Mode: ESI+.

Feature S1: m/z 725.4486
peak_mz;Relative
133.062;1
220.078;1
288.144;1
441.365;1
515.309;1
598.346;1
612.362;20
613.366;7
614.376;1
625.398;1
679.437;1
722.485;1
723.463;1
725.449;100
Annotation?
C38H62N4NaO8+; most likely C38H62N4O8 as [M+Na]+. No structure assigned. Likely class: Peptidomimetics. It comes off at 5.8 min.
Ranked candidates for C38H62N4O8 [M+Na]+: C#CCCCC1OC(=O)C(C(C)C)N(C)C(=O)C2CCCN2C(=O)C(C(C)CC)OC(=O)C(C(C)CC)N(C)C(=O)C(C(C)C)NC(=O)C1C (in silico) 0.07 | C#CCCCCC1OC(=O)C(C(C)C)N(C)C(=O)C2CCCN2C(=O)C(C(C)CC)OC(=O)C(C(C)C)N(C)C(=O)C(C(C)C)NC(=O)C1C (in silico) 0.06 | none of these 0.87

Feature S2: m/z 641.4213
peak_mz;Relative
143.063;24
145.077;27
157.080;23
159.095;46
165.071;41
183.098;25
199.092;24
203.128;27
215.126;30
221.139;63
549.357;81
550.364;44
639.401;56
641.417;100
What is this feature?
Ion C33H56F3N6OS+; neutral C33H55F3N6OS, RDBE 8; structure open. It comes off at 6.2 min.
Assigned peaks: 143.063 C6H11N2S+ | 157.080 C7H13N2S+ | 159.095 C7H15N2S+ | 215.126 C12H20FS+ | 550.364 C31H50F2N3OS+ (C2H6FN3 lost) | 641.417 C33H56F3N6OS+ (precursor)

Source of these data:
Study organism: Rivulariaceae
Mass spectrometer: maXis
Method: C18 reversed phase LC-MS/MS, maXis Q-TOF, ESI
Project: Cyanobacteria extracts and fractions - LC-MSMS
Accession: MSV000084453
